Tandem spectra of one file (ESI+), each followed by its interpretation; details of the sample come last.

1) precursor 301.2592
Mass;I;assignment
89.060;69;
90.063;6;
100.076;100;C5H10NO+
114.091;96;C6H12NO+
133.086;31;
134.089;6;
171.149;91;C9H19N2O+
177.112;7;
185.165;79;C10H21N2O+
231.084;19;
283.175;20;
283.249;7;C15H31N4O+
284.178;6;
301.259;46;precursor
Assignment: Likely formula C15H32N4O2 ([M+H]+, ion C15H33N4O2+). Confidence 0.93. Retention time: 59 s.

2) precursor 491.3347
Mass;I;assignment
87.044;5;C4H7O2+
89.060;18;
91.054;6;C7H7+
95.049;5;C6H7O+
105.070;7;C8H9+
117.070;10;C9H9+
131.085;6;C10H11+
133.086;9;
133.101;12;
157.101;6;C12H13+
175.112;26;C12H15O+
235.133;35;C14H19O3+
295.154;5;C16H23O5+
491.335;100;precursor
Assignment: Likely formula C27H48O6 ([M+Na]+, ion C27H48NaO6+). Another ion of the same compound would help confirm this. Confidence 0.92. Retention time: 270 s.

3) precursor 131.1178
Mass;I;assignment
60.045;2;
72.045;11;C3H6NO+
72.081;46;C4H10N+
84.081;7;C5H10N+
86.096;5;C5H12N+
114.091;100;C6H12NO+
115.095;4;
131.118;13;precursor
Assignment: The ion is C6H15N2O+. Possibly formed in the source. Confidence 1.00. Retention time: 16 s.

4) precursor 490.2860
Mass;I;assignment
69.034;21;C4H5O+
75.044;7;C3H7O2+
83.049;9;C5H7O+
85.028;8;C4H5O2+
87.044;16;C4H7O2+
89.060;100;C4H9O2+
111.044;10;C6H7O2+
129.055;13;C6H9O3+
133.086;70;
144.065;6;
147.065;8;C6H11O4+
177.112;16;C8H17O4+
327.201;22;C14H31O8+
473.260;6;C20H41O12+
Assignment: Likely formula C20H40O12 ([M+NH4]+, ion C20H44NO12+). Confidence 0.96. Retention time: 140 s.

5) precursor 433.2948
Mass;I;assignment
91.054;21;C7H7+
93.070;19;C7H9+
105.070;21;C8H9+
107.086;22;C8H11+
119.086;100;C9H11+
123.080;32;C8H11O+
131.086;18;C10H11+
133.101;27;
135.117;25;C10H15+
159.117;80;C12H15+
177.127;68;C12H17O+
183.102;32;C10H15O3+
237.148;46;C14H21O3+
297.169;40;C16H25O5+
Assignment: Best ion formula, uncertain: C26H41O5+. Confidence 0.53. Retention time: 270 s.

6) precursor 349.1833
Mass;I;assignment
173.078;1;C6H14NaO4+
199.169;1;C12H23O2+
217.105;6;C8H18NaO5+
231.084;1;C8H16NaO6+
243.084;1;
261.131;17;C10H22NaO6+
262.135;1;
275.110;7;C10H20NaO7+
291.141;4;C11H24NaO7+
302.888;2;
317.120;2;
320.898;1;
349.184;100;precursor
Assignment: Likely formula C14H30O8 ([M+Na]+, ion C14H30NaO8+). Confidence 1.00. Retention time: 106 s.
Possible structures for C14H30O8 [M+Na]+ (probability): heptaethylene glycol, OCCOCCOCCOCCOCCOCCOCCO, p=0.30; COCCOCOCCOCCOCCOCOCCOC, p=0.21; COCC(O)COCCOCCOCCOCC(O)COC (in silico), p=0.03; not listed, p=0.46

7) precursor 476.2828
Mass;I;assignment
81.070;16;C6H9+
91.054;17;C7H7+
95.086;19;C7H11+
105.070;25;C8H9+
119.086;38;C9H11+
121.101;16;
133.101;20;
145.101;14;C11H13+
147.117;16;C11H15+
161.133;100;C12H17+
175.148;36;C13H19+
201.164;35;C15H21+
219.174;41;C15H23O+
279.196;19;
Assignment: The ion is C21H43NNaO9+. Another ion of the same compound would help confirm this. Confidence 0.93. Retention time: 341 s.

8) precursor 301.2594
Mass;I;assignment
70.065;7;C4H8N+
72.081;5;C4H10N+
89.060;11;
100.076;100;C5H10NO+
102.055;8;C4H8NO2+
102.091;6;C5H12NO+
114.091;92;C6H12NO+
133.086;5;
140.016;6;
171.149;82;C9H19N2O+
185.165;76;C10H21N2O+
255.021;6;
278.987;5;
301.259;42;precursor
Assignment: Likely formula C15H32N4O2 ([M+H]+, ion C15H33N4O2+). Confidence 0.92. Retention time: 28 s.

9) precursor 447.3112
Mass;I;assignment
81.070;13;
93.070;12;
95.086;16;C7H11+
107.086;16;C8H11+
119.086;14;C9H11+
131.086;15;C10H11+
133.065;73;C9H9O+
133.101;16;
145.101;28;C11H13+
159.117;19;C12H15+
173.133;15;C13H17+
213.164;14;C16H21+
429.300;100;C27H41O4+
430.304;13;
Assignment: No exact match. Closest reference: a known compound, COC(=O)C(CO)CCCC(C)C1CCC2C3C(O)CC4CC(O)CCC4(C)C3CC(O)C12C ([M+H-2H2O]+ 445.3312), shifted by +1.9793 (+O -CH2). Ion formula C27H43O5+. The formula is firmer than the structure. Retention time: 287 s.

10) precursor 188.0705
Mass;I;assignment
72.081;18;
84.044;8;C4H6NO+
84.960;10;
86.097;14;
100.076;16;
114.091;8;
118.065;25;C8H8N+
128.107;13;
144.081;19;C10H10N+
145.134;14;
146.060;100;C9H8NO+
170.060;7;C11H8NO+
171.149;17;
188.071;25;precursor
Assignment: The ion is C11H10NO2+. Confidence 1.00. Retention time: 47 s.

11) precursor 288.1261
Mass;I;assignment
81.070;10;C6H9+
86.097;31;C5H12N+
90.977;15;
93.070;13;C7H9+
98.975;16;H3O4S+
107.086;26;C8H11+
116.986;11;
121.101;14;
132.011;56;C4H6NO2S+
182.100;33;C10H16NS+
224.110;15;C12H18NOS+
228.105;100;C11H18NO2S+
242.121;63;C12H20NO2S+
288.126;86;precursor
Assignment: Likely formula C13H21NO4S ([M+H]+, ion C13H22NO4S+). Class: Carboxylic acids and derivatives. Confidence 0.86. Retention time: 180 s.

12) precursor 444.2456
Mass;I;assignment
70.065;82;C4H8N+
73.029;42;C3H5O2+
75.044;17;C3H7O2+
89.060;40;C4H9O2+
126.055;14;C6H8NO2+
133.086;22;
138.055;7;C7H8NO2+
144.065;4;
170.092;19;C7H12N3O2+
171.076;12;C7H11N2O3+
177.113;4;
198.088;11;C8H12N3O3+
229.155;100;C11H21N2O3+
230.158;5;
Assignment: Likely formula C19H33N5O7 ([M+H]+, ion C19H34N5O7+). Confidence 0.91. Retention time: 110 s.

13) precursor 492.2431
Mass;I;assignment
87.044;5;C4H7O2+
89.060;8;C4H9O2+
123.053;5;C4H8N2NaO+
133.086;5;
151.048;16;C5H8N2NaO2+
152.032;17;C5H7NNaO3+
169.059;30;C5H10N2NaO3+
333.154;6;C14H22N4NaO4+
334.137;11;
361.146;7;
362.133;14;C15H21N3NaO6+
379.159;100;C15H24N4NaO6+
380.161;6;
492.243;100;precursor
Assignment: Likely formula C21H35N5O7 ([M+Na]+, ion C21H35N5NaO7+). Confidence 0.92. Retention time: 179 s.
Possible structures for C21H35N5O7 [M+Na]+ (probability): CCC(C)C(NC(=O)C(CCC(N)=O)NC(=O)C(NC(=O)C1CCC(=O)N1)C(C)C)C(=O)O (in silico), p=0.11; CC(C)CC(NC(=O)C(CCC(N)=O)NC(=O)C(NC(=O)C1CCC(=O)N1)C(C)C)C(=O)O (in silico), p=0.03; not listed, p=0.86

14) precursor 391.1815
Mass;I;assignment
60.045;74;C2H6NO+
71.086;15;C5H11+
86.097;58;C5H12N+
88.039;17;C3H6NO2+
117.066;41;C4H9N2O2+
132.102;49;C6H14NO2+
145.061;100;C5H9N2O3+
149.023;93;C8H5O3+
188.103;21;C7H14N3O3+
201.123;28;C9H17N2O3+
229.118;13;C10H17N2O4+
247.129;54;C10H19N2O5+
260.088;98;C9H14N3O6+
299.078;17;
Assignment: Likely formula C15H26N4O8 ([M+H]+, ion C15H27N4O8+). Class: Polypeptides. Confidence 1.00. Retention time: 36 s.
Possible structures for C15H26N4O8 [M+H]+ (probability): CC(C)CC(NC(=O)C(CC(=O)O)NC(=O)CNC(=O)C(N)CO)C(=O)O (in silico), p=0.08; CCC(C)C(NC(=O)C(CC(=O)O)NC(=O)CNC(=O)C(N)CO)C(=O)O (in silico), p=0.05; not listed, p=0.87

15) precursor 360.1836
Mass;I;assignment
67.055;46;C5H7+
69.070;43;C5H9+
71.049;90;C4H7O+
81.070;71;C6H9+
86.097;60;C5H12N+
88.039;48;C3H6NO2+
88.076;54;C4H10NO+
91.054;100;C7H7+
93.070;50;C7H9+
95.086;73;C7H11+
105.070;53;C8H9+
119.086;91;C9H11+
121.101;59;
163.112;48;C11H15O+
Assignment: Best ion formula, uncertain: C17H30NO5S+. Another ion of the same compound would help confirm this. Confidence 0.84. Retention time: 269 s.

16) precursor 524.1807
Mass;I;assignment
70.065;100;C4H8N+
84.044;7;C4H6NO+
87.044;3;
101.071;9;C4H9N2O+
137.071;4;C7H9N2O+
163.050;5;C8H7N2O2+
165.066;9;C8H9N2O2+
260.103;4;
263.139;59;C14H19N2O3+
264.141;5;
315.132;4;
342.145;8;
425.182;9;C22H25N4O5+
427.198;12;C22H27N4O5+
Assignment: Likely formula C22H26N4O8S ([M+NH4]+, ion C22H30N5O8S+). Confidence 0.91. Retention time: 160 s.

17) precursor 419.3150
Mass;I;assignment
81.070;36;C6H9+
93.070;24;C7H9+
95.085;32;C7H11+
105.070;22;C8H9+
107.086;26;C8H11+
119.085;22;C9H11+
121.101;22;
145.086;27;
145.101;42;C11H13+
147.117;31;C11H15+
159.117;29;C12H15+
163.112;22;C11H15O+
253.195;47;
401.305;100;C26H41O3+
Assignment: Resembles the [M+H-H2O]+ spectrum of a known compound (CCOC(=O)CCC(C)C1CCC2C3CCC4CC(O)CCC4(C)C3CC(O)C12C, m/z 403.3207); the precursor differs by +O. Ion formula C26H43O4+. The formula is firmer than the structure. Retention time: 264 s.

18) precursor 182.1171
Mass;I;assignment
55.055;6;C4H7+
69.034;6;C4H5O+
80.050;6;C5H6N+
82.065;19;C5H8N+
83.049;8;C5H7O+
85.029;45;C4H5O2+
101.060;5;C5H9O2+
111.044;22;C6H7O2+
113.964;14;
136.076;16;C8H10NO+
136.112;21;C9H14N+
154.086;6;C8H12NO2+
164.107;64;C10H14NO+
182.118;100;precursor
Assignment: The ion is C10H16NO2+. Confidence 0.99. Retention time: 15 s.

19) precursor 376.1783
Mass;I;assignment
81.070;36;C6H9+
88.039;59;C3H6NO2+
91.054;30;C7H7+
93.070;48;C7H9+
105.070;36;C8H9+
117.070;36;C9H9+
119.085;35;C9H11+
131.085;42;C10H11+
133.101;79;
135.117;49;C10H15+
155.070;37;C8H11O3+
159.117;100;C12H15+
219.138;34;C14H19O2+
376.179;45;precursor
Assignment: Best ion formula, uncertain: C17H30NO6S+. Confidence 0.78. Retention time: 171 s.

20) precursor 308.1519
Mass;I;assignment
67.055;21;C5H7+
71.049;35;C4H7O+
81.070;23;C6H9+
85.065;40;C5H9O+
87.044;25;C4H7O2+
89.060;41;C4H9O2+
107.085;24;C8H11+
109.101;56;C8H13+
115.076;24;C6H11O2+
122.027;23;C3H8NO2S+
133.101;100;
151.112;99;C10H15O+
169.122;77;C10H17O2+
308.152;28;precursor
Assignment: Likely formula C13H25NO5S ([M+H]+, ion C13H26NO5S+). Confidence 0.93. Retention time: 153 s.

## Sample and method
Organism: Homo sapiens
Mass spectrometer: Q Exactive
Study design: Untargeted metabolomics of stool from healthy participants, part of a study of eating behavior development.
Clinical group: healthy
Extract: ethanol-water (9:1)
Method: C18 RP-UHPLC, Q Exactive, positive mode
Material: stool
Study: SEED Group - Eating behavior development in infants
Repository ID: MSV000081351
